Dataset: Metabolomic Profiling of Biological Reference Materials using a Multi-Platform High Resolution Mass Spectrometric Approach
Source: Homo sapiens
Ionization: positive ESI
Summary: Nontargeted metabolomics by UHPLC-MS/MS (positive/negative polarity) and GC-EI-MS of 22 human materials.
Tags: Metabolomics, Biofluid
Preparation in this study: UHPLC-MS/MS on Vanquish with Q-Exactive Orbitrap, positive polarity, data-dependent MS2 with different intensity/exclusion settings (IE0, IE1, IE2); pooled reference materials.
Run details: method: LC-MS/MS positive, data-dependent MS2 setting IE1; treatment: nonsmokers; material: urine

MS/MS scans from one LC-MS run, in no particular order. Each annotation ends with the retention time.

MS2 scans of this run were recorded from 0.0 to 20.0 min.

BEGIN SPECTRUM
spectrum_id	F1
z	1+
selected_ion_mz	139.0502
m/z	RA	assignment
55.0181	5.8	C3H3O+
68.9972	100.0	C3HO2+
111.0077	65.0
111.0438	2.2
111.0552	2.4
121.0286	6.7
121.0395	21.5	C6H5N2O+
122.0600	9.2
129.0183	6.8
139.0501	12.6	C6H7N2O2+ (precursor)
END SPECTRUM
C6H7N2O2+; most likely C6H6N2O2 as [M+H]+. No structure assigned. Retention 3.7 min.
Possible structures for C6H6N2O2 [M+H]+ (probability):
  2-aminonicotinic acid, Nc1ncccc1C(=O)O (0.11)
  Urocanic acid, O=C(O)C=Cc1cnc[nH]1 (0.11)
  2-methanimidoyl-1H-pyrrole-3-carboxylic acid, N=Cc1[nH]ccc1C(=O)O (0.04)
  1H-diazepine-4-carboxylic acid, O=C(O)C1=CC=CNN=C1 (0.04)
  1H-1,4-diazepine-6-carboxylic acid, O=C(O)C1=CNC=CN=C1 (0.04)
  not listed (0.66)

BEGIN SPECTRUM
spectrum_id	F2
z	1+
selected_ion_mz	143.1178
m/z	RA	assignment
97.0396	20.7
98.0600	9.0	C5H8NO+
126.0913	100.0	C7H12NO+
143.1178	15.4	C7H15N2O+ (precursor)
END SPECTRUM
Ion formula C7H15N2O+; adduct and structure open. Retention 2.9 min.

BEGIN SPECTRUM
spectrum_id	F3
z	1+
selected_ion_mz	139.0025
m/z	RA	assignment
55.0182	5.9	C3H3O+
68.9972	100.0	C3HO2+
111.0077	62.7	C5H3O3+
121.0282	5.1
122.0600	10.0
129.0183	7.4
139.0028	4.9	C6H3O4+ (precursor)
END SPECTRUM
Ion formula C6H3O4+; adduct and structure open. Possibly formed in the source. Retention 3.0 min.

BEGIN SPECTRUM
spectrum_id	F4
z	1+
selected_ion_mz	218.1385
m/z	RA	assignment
58.0655	1.4
60.0810	7.4	C3H10N+
99.0440	17.4	C5H7O2+
117.0544	14.8	C5H9O3+
158.1179	3.8	C8H16NO2+
159.0651	40.2	C7H11O4+
171.1011	1.3
200.1281	4.6	C10H18NO3+
218.1385	100.0	C10H20NO4+ (precursor)
END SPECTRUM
Ion formula C10H20NO4+; adduct and structure open. Retention 3.4 min.

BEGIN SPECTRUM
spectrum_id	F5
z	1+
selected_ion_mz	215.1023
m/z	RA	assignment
58.0653	2.1
60.0812	2.1
72.0809	4.8	C4H10N+
74.0964	3.9	C4H12N+
80.0494	3.5	C5H6N+
112.0754	2.0
123.0555	3.3	C6H7N2O+
125.0709	52.7	C6H9N2O+
151.0864	2.1
155.0816	9.0	C7H11N2O2+
157.9747	1.7
161.0706	3.1	C9H9N2O+
167.0804	2.1
169.0108	4.1
172.0968	3.1	C8H14NO3+
179.0816	8.2	C9H11N2O2+
197.0062	4.3
197.0919	8.1	C9H13N2O3+
215.1037	100.0	C9H15N2O4+ (precursor)
END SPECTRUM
C9H15N2O4+; most likely C9H14N2O4 as [M+H]+. No structure assigned. Retention 3.0 min.
Possible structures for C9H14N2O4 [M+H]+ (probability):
  OCC1OC(C2=NCC=CN2)C(O)C1O (0.12)
  Cc1ncc(C2OC(CO)C(O)C2O)[nH]1 (in silico) (0.11)
  CC1=C(O)NC(CC(=O)C(O)CO)=CN1 (0.05)
  Cc1nc[nH]c1C1OC(CO)C(O)C1O (0.05)
  not listed (0.67)

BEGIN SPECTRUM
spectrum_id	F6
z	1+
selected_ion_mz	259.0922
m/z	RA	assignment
70.0287	58.6	C3H4NO+
88.1069	5.4
92.0334	4.5	C2H6NO3+
111.8450	4.3
117.0039	4.6
126.0660	6.5
127.0501	13.5	C5H7N2O2+
127.0694	6.5
153.0659	62.0	C7H9N2O2+
167.0817	59.8	C8H11N2O2+
178.0511	6.3
185.0920	7.6	C8H13N2O3+
195.0767	62.5	C9H11N2O3+
197.1409	6.7
199.0713	16.8	C8H11N2O4+
213.0869	100.0	C9H13N2O4+
241.0816	7.2	C10H13N2O5+
241.1290	10.0
259.0949	17.8	C10H15N2O6+ (precursor)
END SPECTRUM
C10H15N2O6+; most likely C10H14N2O6 as [M+H]+. No structure assigned. Retention 3.0 min.
Possible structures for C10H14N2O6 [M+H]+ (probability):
  O=C(O)CCC1N=C(O)C(CCC(=O)O)N=C1O (0.13)
  not listed (0.87)

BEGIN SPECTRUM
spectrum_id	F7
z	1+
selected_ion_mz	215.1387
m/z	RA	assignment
72.0808	100.0	C4H10N+
74.0964	3.6
162.0550	2.0
215.1390	24.7	C10H19N2O3+ (precursor)
END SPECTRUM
C10H19N2O3+; most likely C10H18N2O3 as [M+H]+. No structure assigned. Retention 3.4 min.
Possible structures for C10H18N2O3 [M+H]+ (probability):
  1-[2-(propylamino)acetyl]pyrrolidine-2-carboxylic acid, CCCNCC(=O)N1CCCC1C(=O)O (0.07)
  Valylproline, CC(C)C(N)C(=O)N1CCCC1C(=O)O (0.05)
  1-[2-(propan-2-ylamino)acetyl]pyrrolidine-2-carboxylic acid, CC(C)NCC(=O)N1CCCC1C(=O)O (0.04)
  not listed (0.84)

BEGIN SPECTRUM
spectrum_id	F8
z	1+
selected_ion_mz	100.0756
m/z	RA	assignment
54.0340	2.2	C3H4N+
54.0422	2.9
55.0545	6.7	C4H7+
56.0498	8.7	C3H6N+
56.9651	4.3
57.9351	3.3
58.0654	5.5	C3H8N+
58.9428	1.9
58.9980	3.8
59.0495	2.5	C3H7O+
69.0336	1.9	C4H5O+
70.0370	2.4
72.0444	10.1	C3H6NO+
72.0524	4.3
72.0808	4.8	C4H10N+
77.0083	3.1
82.0369	1.9
82.0650	6.8	C5H8N+
83.0129	2.1
83.0854	3.6
84.0444	2.9	C4H6NO+
100.0757	100.0	C5H10NO+ (precursor)
END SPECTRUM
Ion formula C5H10NO+; adduct and structure open. Retention 3.1 min.
Possible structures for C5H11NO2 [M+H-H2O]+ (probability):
  5-aminopentanoate, NCCCCC(=O)O (0.26)
  not listed (0.74)

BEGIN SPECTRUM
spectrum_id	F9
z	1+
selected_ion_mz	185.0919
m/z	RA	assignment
88.9302	2.1
90.9479	2.6
94.9977	2.3
121.0320	3.2
121.0760	17.9	C7H9N2+
124.0628	3.2
125.0711	22.1	C6H9N2O+
126.0914	7.7	C7H12NO+
137.0710	100.0	C7H9N2O+
143.1182	2.5
149.0709	41.1	C8H9N2O+
158.9921	2.2
167.0815	57.8	C8H11N2O2+
167.1183	3.9
177.9241	2.1
185.0922	70.2	C8H13N2O3+ (precursor)
END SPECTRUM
Ion formula C8H13N2O3+; adduct and structure open. Possibly formed in the source. Retention 3.6 min.

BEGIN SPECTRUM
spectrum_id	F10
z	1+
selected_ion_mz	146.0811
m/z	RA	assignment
55.0546	3.9	C4H7+
56.0498	2.4
60.0447	2.3
74.0237	4.8	C2H4NO2+
82.0652	22.5	C5H8N+
83.0491	10.2	C5H7O+
84.0808	40.0	C5H10N+
86.0599	2.1
100.0212	5.4
100.0471	4.3
100.0757	88.8	C5H10NO+
100.1121	22.1
101.0597	12.4	C5H9O2+
104.0706	3.6	C4H10NO2+
105.0005	2.0
118.0862	6.2	C5H12NO2+
118.9677	2.5
128.0195	1.9
128.0705	16.4	C6H10NO2+
128.1070	9.5
129.1149	11.9
146.0812	100.0	C6H12NO3+ (precursor)
END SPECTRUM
Ion formula C6H12NO3+; adduct and structure open. Retention 3.0 min.

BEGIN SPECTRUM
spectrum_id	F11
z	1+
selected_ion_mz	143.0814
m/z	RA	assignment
55.0182	5.8	C3H3O+
56.9425	4.9
56.9651	6.7
69.0336	16.4	C4H5O+
72.9370	5.4
73.9376	3.9
82.0651	17.5	C5H8N+
84.0442	13.0	C4H6NO+
84.0808	4.1	C5H10N+
87.0917	5.1	C4H11N2+
90.9477	6.3
91.9486	4.1
97.0285	32.5	C5H5O2+
98.0602	10.0	C5H8NO+
108.0445	19.0	C6H6NO+
113.9637	5.6
114.9659	8.2
125.0233	24.3
125.0709	100.0	C6H9N2O+
126.0550	26.8	C6H8NO2+
132.9763	6.9
143.0811	33.9	C6H11N2O2+ (precursor)
END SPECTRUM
Ion formula C6H11N2O2+; adduct and structure open. Retention 3.6 min.

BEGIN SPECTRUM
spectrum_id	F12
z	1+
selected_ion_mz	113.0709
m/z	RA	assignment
53.9394	4.9
55.0182	5.1	C3H3O+
57.0338	9.8	C3H5O+
67.0181	11.4	C4H3O+
67.0543	20.4
69.0336	9.5	C4H5O+
69.0449	6.0	C3H5N2+
70.0288	88.6	C3H4NO+
70.0652	100.0	C4H8N+
71.9294	11.4
71.9402	19.2
72.9372	7.1
85.0397	4.6	C3H5N2O+
85.0647	5.4
86.0598	6.6	C4H8NO+
89.9507	4.6
90.9479	5.3
95.0128	13.2
95.0240	9.4
95.0492	12.7
96.0080	52.0
113.0709	39.6	C5H9N2O+ (precursor)
END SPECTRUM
Ion formula C5H9N2O+; adduct and structure open. Possibly formed in the source. Retention 3.7 min.

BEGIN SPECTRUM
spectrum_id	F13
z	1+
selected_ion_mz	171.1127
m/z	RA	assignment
55.0544	1.3	C4H7+
72.0444	13.6	C3H6NO+
83.0854	3.3	C6H11+
85.0760	9.1	C4H9N2+
87.0441	2.3	C4H7O2+
89.0709	29.2	C3H9N2O+
100.0757	1.6	C5H10NO+
125.0707	2.0	C6H9N2O+
135.0917	0.7
141.9703	0.6
153.0410	1.5
153.1020	3.8	C8H13N2O+
171.1127	100.0	C8H15N2O2+ (precursor)
END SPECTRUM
Ion formula C8H15N2O2+; adduct and structure open. Retention 3.7 min.

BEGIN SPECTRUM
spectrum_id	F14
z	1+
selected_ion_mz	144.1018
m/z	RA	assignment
56.0498	33.1	C3H6N+
57.0338	4.4	C3H5O+
60.0446	10.4	C2H6NO+
69.0336	6.2	C4H5O+
70.0652	8.4	C4H8N+
74.0600	24.5	C3H8NO+
75.0442	2.5
76.0393	4.3	C2H6NO2+
84.0444	3.1
84.0807	6.8	C5H10N+
85.0284	39.5	C4H5O2+
98.0600	100.0	C5H8NO+
98.0964	24.7	C6H12N+
102.0549	46.3	C4H8NO2+
116.9721	2.3
126.0549	11.3
144.1019	69.6	C7H14NO2+ (precursor)
END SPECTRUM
Ion formula C7H14NO2+; adduct and structure open. Retention 3.4 min.

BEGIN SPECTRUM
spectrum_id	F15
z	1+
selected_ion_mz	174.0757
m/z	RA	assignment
57.0337	4.4	C3H5O+
70.0652	5.9	C4H8N+
72.9370	6.3
84.0444	8.5	C4H6NO+
86.0602	5.2	C4H8NO+
90.9475	6.6
100.0392	9.2	C4H6NO2+
100.0760	10.1	C5H10NO+
110.0961	4.1
114.0548	47.5	C5H8NO2+
128.0706	93.8	C6H10NO2+
128.1069	10.3
130.0168	5.0
132.0810	7.7
148.0280	5.7
155.9742	16.0
156.0656	9.6	C7H10NO3+
156.1021	7.3
174.0761	100.0	C7H12NO4+ (precursor)
END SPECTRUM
C7H12NO4+; most likely C7H11NO4 as [M+H]+. No structure assigned. Retention 3.3 min.

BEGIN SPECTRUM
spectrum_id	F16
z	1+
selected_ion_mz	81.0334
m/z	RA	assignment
51.0233	4.0
53.0025	2.1
53.0389	100.0	C4H5+
62.9901	9.6
65.0387	4.5
66.0465	2.6
79.0542	82.1
81.0335	79.4	C5H5O+ (precursor)
END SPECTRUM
Ion formula C5H5O+; adduct and structure open. Retention 3.2 min.

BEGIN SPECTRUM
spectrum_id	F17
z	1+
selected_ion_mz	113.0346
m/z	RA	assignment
55.0181	1.0	C3H3O+
57.0338	2.0	C3H5O+
67.0180	1.4
67.0292	0.7	C3H3N2+
67.0544	3.3
68.9971	1.6	C3HO2+
69.0336	1.3
69.0449	0.6
70.0006	1.0
70.0288	18.0	C3H4NO+
71.0014	1.8
71.0127	0.8	C3H3O2+
71.0492	0.7
71.9293	0.9
71.9403	3.0
85.0285	2.2
85.0397	1.8	C3H5N2O+
95.0128	1.3
95.0239	1.7	C4H3N2O+
95.0493	1.7
96.0079	10.4	C4H2NO2+
113.0346	100.0	C4H5N2O2+ (precursor)
END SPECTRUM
C4H5N2O2+; most likely C4H4N2O2 as [M+H]+. No structure assigned. Retention 2.9 min.
Possible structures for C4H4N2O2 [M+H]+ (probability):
  Uracil, O=c1cc[nH]c(=O)[nH]1 (0.47)
  not listed (0.53)

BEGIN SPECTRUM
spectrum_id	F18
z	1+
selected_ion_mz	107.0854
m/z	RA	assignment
53.0390	7.4	C4H5+
62.9902	14.4
65.0386	6.6	C5H5+
71.9295	5.2
72.9375	4.6
79.0543	56.6	C6H7+
81.0336	5.2
91.0543	63.6	C7H7+
95.0493	16.9
97.0075	35.1
105.0698	35.6
107.0855	100.0	C8H11+ (precursor)
END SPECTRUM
Ion formula C8H11+; adduct and structure open. Retention 3.6 min.
Possible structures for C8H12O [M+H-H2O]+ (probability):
  2,5-dimethylcyclohexa-2,4-dien-1-ol, CC1=CC=C(C)C(O)C1 (0.07)
  1,5-dimethylcyclohexa-2,4-dien-1-ol, CC1=CC=CC(C)(O)C1 (0.06)
  1,4-dimethylcyclohexa-2,4-dien-1-ol, CC1=CCC(C)(O)C=C1 (0.05)
  not listed (0.82)

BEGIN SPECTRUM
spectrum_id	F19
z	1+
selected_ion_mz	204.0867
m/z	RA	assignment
60.0446	100.0	C2H6NO+
60.0810	14.1	C3H10N+
72.0446	6.2	C3H6NO+
84.0444	22.0	C4H6NO+
85.0284	82.5	C4H5O2+
96.0443	8.5	C5H6NO+
97.0285	6.4	C5H5O2+
98.0600	8.4	C5H8NO+
114.0549	17.8	C5H8NO2+
126.0549	57.0	C6H8NO2+
138.0550	49.8	C7H8NO2+
140.0028	6.5
144.0651	27.7	C6H10NO3+
145.0494	37.1	C6H9O4+
157.9737	9.9
158.0266	6.2
168.0655	18.2	C8H10NO3+
175.9852	9.2
186.0067	9.6
186.0220	60.4
186.0760	23.2	C8H12NO4+
204.0858	68.8	C8H14NO5+ (precursor)
END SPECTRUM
Ion formula C8H14NO5+; adduct and structure open. Retention 3.2 min.

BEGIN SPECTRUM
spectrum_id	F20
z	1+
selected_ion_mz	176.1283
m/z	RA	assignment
72.0808	6.3	C4H10N+
112.1120	34.1	C7H14N+
130.0651	6.9
130.1227	100.0	C7H16NO+
158.1173	4.7	C8H16NO2+
176.1278	36.2	C8H18NO3+ (precursor)
END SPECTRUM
C8H18NO3+; most likely C8H17NO3 as [M+H]+. No structure assigned. Retention 3.1 min.
Possible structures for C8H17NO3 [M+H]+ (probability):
  2-(1-hydroxypropan-2-ylamino)-3-methylbutanoic acid, CC(CO)NC(C(=O)O)C(C)C (0.29)
  not listed (0.71)

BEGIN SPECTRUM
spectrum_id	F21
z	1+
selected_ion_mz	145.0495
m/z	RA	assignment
53.0389	6.2	C4H5+
55.0181	4.1	C3H3O+
57.0338	10.2	C3H5O+
69.0336	5.8	C4H5O+
71.0128	6.7	C3H3O2+
71.0492	26.7	C4H7O+
74.0601	3.9
81.0335	11.1	C5H5O+
83.0127	25.8
84.9596	4.0
85.0284	20.3	C4H5O2+
85.0839	4.8
86.0317	6.3
97.0285	3.7	C5H5O2+
99.0440	100.0	C5H7O2+
99.0997	5.4
101.0233	10.1	C4H5O3+
115.0389	5.5	C5H7O3+
116.9659	5.4
121.9663	5.0
127.0390	37.5	C6H7O3+
145.0496	49.7	C6H9O4+ (precursor)
END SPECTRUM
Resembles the [M+H-H2O]+ spectrum of Monomethyl glutaric acid (COC(=O)CCCC(=O)O, m/z 129.0546); the precursor differs by +O. 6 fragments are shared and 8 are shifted. Ion formula C6H9O4+. Treat the relationship as a lead only. Retention 3.1 min.

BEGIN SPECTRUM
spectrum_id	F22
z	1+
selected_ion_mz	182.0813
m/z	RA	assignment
70.0369	3.7
70.9936	2.3
71.0493	2.0
75.9156	1.9
81.0334	2.9
82.0367	7.4
87.0441	85.3	C4H7O2+
96.0444	93.8	C5H6NO+
100.0473	6.1
101.0556	4.6
107.9335	2.5
108.0444	6.3	C6H6NO+
116.9660	13.2
139.9822	28.2
140.0713	3.0
154.0497	3.6
156.9978	4.9
163.9407	2.5
164.0713	10.9	C9H10NO2+
173.1038	2.1
182.0810	100.0	C9H12NO3+ (precursor)
END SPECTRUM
Ion formula C9H12NO3+; adduct and structure open. Retention 3.6 min.
Possible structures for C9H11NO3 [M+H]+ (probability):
  4-(4-oxo-1-pyridinyl)butanoic acid, O=C(O)CCCn1ccc(=O)cc1 (0.37)
  O=C([O-])CCC[n+]1cccc(O)c1 (in silico) (0.03)
  not listed (0.60)
